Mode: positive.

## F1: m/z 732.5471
| 115.0702 | 122 |
| 117.0905 | 1000 | (C6H13O2+)
| 175.1333 | 957 | (C9H19O3+)
| 233.1757 | 815 | (C15H23NO+•)
| 234.1749 | 124 |
| 291.2207 | 281 |
| 349.2597 | 165 | (C21H35NO3+•)
| 383.2225 | 154 |
| 385.2328 | 151 |
| 732.5574 | 226 |
Result: Composition C36H78NO13+; not identified further. Class: Organooxygen compounds. Elutes at 8.0 min.

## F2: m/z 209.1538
| 109.0398 | 24 |
| 121.0979 | 35 |
| 137.0961 | 31 | (C9H13O+ (loss of C4H8O))
| 167.1044 | 34 |
| 179.1064 | 367 | (C11H15O2+ (loss of C2H6))
| 180.1111 | 58 |
| 193.1224 | 131 | (C12H17O2+ (loss of CH4))
| 194.1291 | 524 | (C12H18O2+•)
| 195.1293 | 97 |
| 209.1529 | 1000 | (precursor)
Result: C13H21O2+; most likely C13H20O2 as [M+H]+. No structure assigned. Elutes at 7.5 min.

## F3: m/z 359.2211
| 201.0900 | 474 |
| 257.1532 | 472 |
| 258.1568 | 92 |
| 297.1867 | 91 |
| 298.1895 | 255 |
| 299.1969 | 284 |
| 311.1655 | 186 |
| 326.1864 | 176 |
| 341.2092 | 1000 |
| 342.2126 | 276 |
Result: Unknown. Elutes at 10.3 min.

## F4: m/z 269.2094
| 95.0876 | 143 |
| 109.1012 | 165 | (C8H13+)
| 135.0802 | 254 | (C9H11O+)
| 139.0759 | 88 | (C8H11O2+)
| 149.1327 | 190 | (C11H17+)
| 151.1092 | 87 |
| 151.1475 | 200 | (C11H19+)
| 167.1445 | 137 |
| 191.1419 | 200 | (C13H19O+ (loss of C3H10O2))
| 195.1371 | 1000 | (C12H19O2+ (loss of C4H10O))
Result: Composition C16H29O3+; not identified further. Elutes at 7.1 min.

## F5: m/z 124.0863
| 97.0756 | 45 | (C5H9N2+ (loss of HCN))
| 107.0599 | 163 | (C6H7N2+ (loss of NH3))
| 108.0604 | 30 |
| 124.0862 | 1000 | (precursor)
Result: C6H10N3+; most likely C6H9N3 as [M+H]+. No structure assigned. Elutes at 13.0 min.
Chance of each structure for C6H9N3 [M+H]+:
  35% benzene-1,3,5-triamine, Nc1cc(N)cc(N)c1
  9% benzene-1,2,4-triamine, Nc1ccc(N)c(N)c1
  3% 3H-azepine-4,5-diamine, NC1=C(N)CC=NC=C1
  53% other

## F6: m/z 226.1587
| 106.0651 | 89 | (C7H8N+)
| 107.0733 | 198 | (C7H9N+•)
| 120.0806 | 572 | (C8H10N+)
| 121.0840 | 84 |
| 134.0959 | 175 | (C9H12N+ (loss of C7H8))
| 169.0881 | 191 | (C12H11N+•)
| 182.0981 | 75 |
| 183.1039 | 345 | (C13H13N+•)
| 184.1104 | 348 | (C13H14N+ (loss of C3H6))
| 226.1584 | 1000 | (precursor)
Result: Composition C16H20N+; not identified further. Elutes at 9.1 min.

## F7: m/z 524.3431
| 116.0703 | 132 | (C5H10NO2+)
| 169.1330 | 1000 | (C9H17N2O+)
| 185.1643 | 274 | (C10H21N2O+)
| 197.1282 | 737 | (C10H17N2O2+)
| 211.1436 | 126 | (C11H19N2O2+)
| 213.1585 | 253 | (C11H21N2O2+)
| 215.1380 | 139 | (C10H19N2O3+)
| 261.1212 | 107 |
| 310.2115 | 162 | (C16H28N3O3+)
| 312.1906 | 139 | (C15H26N3O4+)
Result: C26H46N5O6+; most likely C26H45N5O6 as [M+H]+. No structure assigned. Class: Polypeptides. Elutes at 4.5 min.
Chance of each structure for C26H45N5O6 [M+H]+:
  45% CC(C)CC(NC(=O)C(N)C(C)C)C(=O)N1CCCC1C(=O)NC(C(=O)N1CCCC1C(=O)O)C(C)C
  5% CCC(C)C(NC(=O)C(N)C(C)C)C(=O)N1CCCC1C(=O)NC(C(=O)N1CCCC1C(=O)O)C(C)C (in silico)
  50% other

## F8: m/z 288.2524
| 98.0979 | 90 |
| 102.0536 | 271 |
| 116.0700 | 1000 | (C5H10NO2+)
| 149.1343 | 98 |
| 210.2203 | 403 | (C14H28N+ (loss of C2H6O3))
| 211.2245 | 96 |
| 227.2006 | 180 | (C14H27O2+ (loss of C2H7NO))
| 242.2484 | 116 | (C15H32NO+ (loss of CH2O2))
| 270.2423 | 140 | (C16H32NO2+ (loss of H2O))
| 288.2516 | 737 | (precursor)
Result: C16H34NO3+; most likely C16H33NO3 as [M+H]+. No structure assigned. Elutes at 6.3 min.
Chance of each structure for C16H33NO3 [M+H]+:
  15% 2-(dodecylamino)-3-hydroxybutanoic acid, CCCCCCCCCCCCNC(C(=O)O)C(C)O
  85% other

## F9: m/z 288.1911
| 110.0702 | 233 | (C5H8N3+)
| 112.0861 | 102 | (C5H10N3+)
| 118.0858 | 581 | (C5H12NO2+)
| 120.0815 | 323 |
| 129.1023 | 1000 | (C6H13N2O+)
| 130.1046 | 96 |
| 143.1178 | 111 | (C7H15N2O+)
| 157.0954 | 122 |
| 175.1107 | 396 | (C12H15O+)
| 271.1749 | 148 |
Result: C13H26N3O4+; most likely C13H25N3O4 as [M+H]+. No structure assigned. Elutes at 3.9 min.

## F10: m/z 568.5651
| 282.2756 | 46 |
| 283.2625 | 493 | (C18H35O2+)
| 284.2934 | 1000 | (C18H38NO+)
| 285.2976 | 144 |
| 302.3033 | 97 | (C18H40NO2+)
| 311.2938 | 741 | (C20H39O2+)
| 312.3238 | 534 | (C20H42NO+)
| 313.3259 | 142 |
| 330.3368 | 44 | (C20H44NO2+)
| 568.5635 | 840 | (precursor)
Result: Composition C36H74NO3+; not identified further. Class: Fatty Acyls. Elutes at 10.2 min.

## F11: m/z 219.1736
| 119.0861 | 197 | (C9H11+)
| 131.0851 | 164 | (C10H11+ (loss of C5H12O))
| 133.1016 | 156 | (C10H13+ (loss of C5H10O))
| 145.1019 | 138 |
| 146.1092 | 144 | (C11H14+•)
| 163.1104 | 226 | (C11H15O+ (loss of C4H8))
| 188.1233 | 117 |
| 189.1263 | 144 | (C13H17O+ (loss of C2H6))
| 203.1418 | 552 | (C14H19O+ (loss of CH4))
| 219.1736 | 1000 | (precursor)
Result: Composition C15H23O+; not identified further. Elutes at 8.6 min.

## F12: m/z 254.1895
| 120.0803 | 344 | (C8H10N+)
| 121.0841 | 43 |
| 134.0953 | 50 | (C9H12N+)
| 135.1032 | 54 | (C9H13N+•)
| 170.0953 | 166 | (C12H12N+ (loss of C6H12))
| 171.0983 | 30 |
| 196.1105 | 190 | (C14H14N+ (loss of C4H10))
| 197.1167 | 32 |
| 212.1435 | 71 | (C15H18N+ (loss of C3H6))
| 254.1895 | 1000 | (precursor)
Result: Composition C18H24N+; not identified further. Elutes at 9.5 min.

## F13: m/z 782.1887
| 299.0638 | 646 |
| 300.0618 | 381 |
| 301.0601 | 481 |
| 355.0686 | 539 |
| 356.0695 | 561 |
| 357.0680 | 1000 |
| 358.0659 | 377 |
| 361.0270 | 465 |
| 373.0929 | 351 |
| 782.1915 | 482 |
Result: No annotation. Elutes at 11.2 min.

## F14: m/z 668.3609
| 167.0812 | 77 | (C8H11N2O2+)
| 184.1078 | 124 | (C8H14N3O2+)
| 201.1236 | 109 | (C9H17N2O3+)
| 212.1028 | 586 | (C9H14N3O3+)
| 229.1541 | 1000 | (C11H21N2O3+)
| 230.1573 | 114 |
| 326.1709 | 67 |
| 343.1969 | 70 |
| 440.2499 | 336 |
| 441.2533 | 81 |
Result: C30H50N7O10+; most likely C30H49N7O10 as [M+H]+. No structure assigned. Class: Peptidomimetics. Elutes at 4.6 min.

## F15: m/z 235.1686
| 123.0448 | 42 |
| 163.0737 | 32 |
| 179.1060 | 987 | (C11H15O2+ (*c1cc(C=O)cc(C(C)(C)C)c1O))
| 180.1099 | 163 |
| 219.1367 | 51 | (C14H19O2+ (loss of CH4))
| 235.1681 | 1000 | (precursor)
Result: Best structure, with high confidence: 3,5-Ditert-butyl-4-hydroxybenzaldehyde, CC(C)(C)c1cc(C=O)cc(C(C)(C)C)c1O (C15H22O2, [M+H]+). Elutes at 8.4 min.
Chance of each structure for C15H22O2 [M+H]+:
  91% 3,5-Ditert-butyl-4-hydroxybenzaldehyde, CC(C)(C)c1cc(C=O)cc(C(C)(C)C)c1O
  5% 3,5-Di-tert-butylsalicylaldehyde, CC(C)(C)c1cc(C=O)c(O)c(C(C)(C)C)c1
  4% other

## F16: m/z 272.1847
| 109.1014 | 128 | (C8H13+)
| 137.0959 | 96 | (C9H13O+)
| 139.0768 | 135 |
| 149.1319 | 175 | (C11H17+)
| 151.1467 | 189 | (C11H19+)
| 167.1421 | 213 | (C11H19O+)
| 195.1368 | 1000 | (C12H19O2+ (loss of C2H7NO2))
| 225.1013 | 116 |
| 255.1600 | 112 |
| 270.3130 | 177 |
Result: C14H26NO4+; most likely C14H22O4 as [M+NH4]+. No structure assigned. Elutes at 6.9 min.

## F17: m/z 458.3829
| 100.1124 | 64 | (C6H14N+)
| 118.1224 | 770 | (C6H16NO+)
| 135.1173 | 96 | (C10H15+)
| 144.1005 | 79 | (C7H14NO2+)
| 153.1277 | 89 | (C10H17O+)
| 252.2309 | 166 | (C16H30NO+)
| 253.2155 | 60 | (C16H29O2+)
| 270.2416 | 1000 | (C16H32NO2+)
| 271.2442 | 160 |
| 288.2518 | 104 | (C16H34NO3+)
Result: C26H52NO5+; most likely C26H51NO5 as [M+H]+. No structure assigned. Class: Fatty Acyls. Elutes at 9.3 min.

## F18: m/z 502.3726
| 121.0642 | 486 | (C8H9O+)
| 133.0856 | 375 |
| 147.0794 | 227 | (C10H11O+)
| 165.0905 | 271 | (C10H13O2+)
| 177.1115 | 195 |
| 209.1148 | 247 |
| 247.2042 | 1000 | (C17H27O+)
| 248.2062 | 193 |
| 291.2283 | 478 |
| 359.2045 | 277 | (C18H31O7+)
Result: C27H52NO7+; most likely C27H48O7 as [M+NH4]+. No structure assigned. Class: Benzene and substituted derivatives. Elutes at 8.9 min.
Chance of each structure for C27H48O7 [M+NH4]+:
  24% CCCCCCC(C)(C)c1ccc(OCCOCCOCCOCCOCCOCCO)cc1
  22% CCCCCCCCCc1ccc(OCCOCCOCCOCCOCCOCCO)cc1
  4% CCCCCCCCCc1ccccc1OCCOCCOCCOCCOCCOCCO
  50% other

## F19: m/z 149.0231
| 111.0457 | 160 |
| 112.0491 | 51 |
| 119.0878 | 59 |
| 121.0285 | 854 | (C7H5O2+ (loss of CO))
| 122.0424 | 84 |
| 122.1054 | 47 |
| 149.0232 | 1000 | (precursor)
Result: Composition C8H5O3+; not identified further. Elutes at 8.7 min.

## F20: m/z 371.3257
| 268.2624 | 1000 | (C17H34NO+)
| 269.2665 | 143 |
| 283.2627 | 118 | (C18H35O2+ (loss of C3H8N2O))
Result: Composition C21H43N2O3+; not identified further. Elutes at 7.6 min.

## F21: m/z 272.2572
| 100.0755 | 94 | (C5H10NO+)
| 254.2472 | 1000 | (C16H32NO+ (loss of H2O))
| 255.2500 | 192 |
| 256.2595 | 46 |
| 272.2573 | 148 | (precursor)
Result: C16H34NO2+; most likely C16H33NO2 as [M+H]+. No structure assigned. Elutes at 6.3 min.
Chance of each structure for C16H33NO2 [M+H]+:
  11% CCCCCCCCCCCCN1CCOC(O)C1 (in silico)
  89% other

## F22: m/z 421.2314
| 141.0873 | 40 | (C6H14NaO2+)
| 146.9813 | 601 | (C2H5NaO4P+)
| 149.0214 | 38 |
| 171.0116 | 83 |
| 203.0449 | 155 |
| 221.0541 | 497 | (C6H15NaO5P+)
| 222.0594 | 40 |
| 321.1430 | 1000 | (C12H27NaO6P+)
| 322.1453 | 82 |
| 421.2310 | 925 | (precursor)
Result: C18H39NaO7P+; most likely C18H39O7P as [M+Na]+. No structure assigned. Class: Organic phosphoric acids and derivatives. Elutes at 8.5 min.
Chance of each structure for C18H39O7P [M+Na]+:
  17% Tri(butoxyethyl)phosphate, CCCCOCCOP(=O)(OCCOCCCC)OCCOCCCC
  83% other

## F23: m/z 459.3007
| 147.1130 | 52 |
| 235.0511 | 696 | (C12H12O3P+)
| 236.0538 | 96 |
| 291.1126 | 1000 | (C16H20O3P+)
| 292.1210 | 143 | (C16H21O3P+•)
| 293.1178 | 67 |
| 347.1740 | 788 | (C20H28O3P+)
| 348.1777 | 182 |
| 403.2356 | 64 |
| 457.3148 | 61 |
Result: C28H44O3P+; most likely C28H43O3P as [M+H]+. No structure assigned. Class: Benzene and substituted derivatives. Elutes at 10.7 min.
Chance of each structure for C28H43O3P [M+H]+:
  49% bis(2,4-ditert-butylphenyl) hydrogen phosphite, CC(C)(C)c1ccc(OP(O)Oc2ccc(C(C)(C)C)cc2C(C)(C)C)c(C(C)(C)C)c1
  3% bis(3,5-ditert-butylphenyl) hydrogen phosphite, CC(C)(C)c1cc(OP(O)Oc2cc(C(C)(C)C)cc(C(C)(C)C)c2)cc(C(C)(C)C)c1
  3% bis(3,4-ditert-butylphenyl) hydrogen phosphite, CC(C)(C)c1ccc(OP(O)Oc2ccc(C(C)(C)C)c(C(C)(C)C)c2)cc1C(C)(C)C
  45% other

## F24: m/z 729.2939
| 195.0628 | 97 | (C8H12NaO4+)
| 281.0992 | 292 | (C12H18NaO6+)
| 299.1111 | 94 | (C14H19O7+)
| 367.1357 | 279 |
| 385.1467 | 161 |
| 453.1717 | 269 |
| 471.1834 | 149 |
| 539.2069 | 165 | (C24H36NaO12+)
| 557.2194 | 108 |
| 729.2939 | 1000 | (precursor)
Result: C32H50NaO17+; most likely C32H50O17 as [M+Na]+. No structure assigned. Class: Carboxylic acids and derivatives. Elutes at 7.2 min.
Chance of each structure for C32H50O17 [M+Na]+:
  23% CC(O)CC(=O)OC(C)CC(=O)OC(C)CC(=O)OC(C)CC(=O)OC(C)CC(=O)OC(C)CC(=O)OC(C)CC(=O)OC(C)CC(=O)O (in silico)
  77% other

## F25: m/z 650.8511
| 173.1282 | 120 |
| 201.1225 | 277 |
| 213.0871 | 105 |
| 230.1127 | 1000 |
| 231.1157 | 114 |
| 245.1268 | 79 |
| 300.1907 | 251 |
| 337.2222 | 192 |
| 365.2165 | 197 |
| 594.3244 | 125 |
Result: Not annotated. Elutes at 5.1 min.

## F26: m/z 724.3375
| 155.0698 | 1000 | (C8H11O3+)
| 156.0723 | 86 |
| 173.0805 | 257 | (C8H13O4+)
| 191.0898 | 64 | (C8H15O5+)
| 241.1062 | 352 | (C12H17O5+)
| 259.1172 | 279 | (C12H19O6+)
| 277.1276 | 77 | (C12H21O7+)
| 345.1552 | 123 |
| 355.2432 | 60 |
| 431.1945 | 55 |
Result: C32H54NO17+; most likely C32H50O17 as [M+NH4]+. No structure assigned. Class: Carboxylic acids and derivatives. Elutes at 7.2 min.
Chance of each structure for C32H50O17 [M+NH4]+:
  24% CC(O)CC(=O)OC(C)CC(=O)OC(C)CC(=O)OC(C)CC(=O)OC(C)CC(=O)OC(C)CC(=O)OC(C)CC(=O)OC(C)CC(=O)O (in silico)
  76% other

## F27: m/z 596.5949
| 102.0902 | 72 |
| 283.2599 | 292 |
| 310.3113 | 89 | (C20H40NO+)
| 311.2939 | 617 | (C20H39O2+)
| 312.3250 | 1000 | (C20H42NO+)
| 313.3279 | 169 |
| 330.3393 | 107 |
| 340.3572 | 181 | (C22H46NO+)
| 341.3619 | 100 |
| 596.5964 | 768 | (precursor)
Result: Composition C38H78NO3+; not identified further. Class: Fatty Acyls. Elutes at 11.2 min.

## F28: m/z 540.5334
| 256.2621 | 979 | (C16H34NO+)
| 257.2667 | 178 |
| 274.2735 | 62 | (C16H36NO2+)
| 283.2613 | 536 | (C18H35O2+)
| 284.2933 | 659 | (C18H38NO+)
| 285.2969 | 142 |
| 302.3044 | 52 | (C18H40NO2+)
| 311.2933 | 783 | (C20H39O2+)
| 312.2974 | 169 |
| 540.5341 | 1000 | (precursor)
Result: Composition C34H70NO3+; not identified further. Elutes at 9.6 min.

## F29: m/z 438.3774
| 113.0969 | 35 |
| 133.0858 | 926 |
| 134.0870 | 56 |
| 149.0226 | 50 |
| 151.0944 | 150 |
| 177.1109 | 259 |
| 195.1219 | 277 | (C8H19O5+)
| 239.1481 | 1000 | (C10H23O6+)
| 240.1511 | 118 |
Result: C23H52NO6+; most likely C23H48O6 as [M+NH4]+. No structure assigned. Class: Organooxygen compounds. Elutes at 9.6 min.
Chance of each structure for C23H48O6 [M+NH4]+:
  13% 2-[2-[2-[2-(2-tridecoxyethoxy)ethoxy]ethoxy]ethoxy]ethanol, CCCCCCCCCCCCCOCCOCCOCCOCCOCCO
  12% CCCCCCCCCCCC(C)OCCOCCOCCOCCOCCO (in silico)
  75% other

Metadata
Source: Staphylococcus aureus
Mass spectrometer: maXis
Material: culture supernatant XAD16 extract
Strain: JE2
Medium: BHI liquid medium
Method: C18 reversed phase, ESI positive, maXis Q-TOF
Setting: anaerobic culture
Treatment: monoculture
Dataset: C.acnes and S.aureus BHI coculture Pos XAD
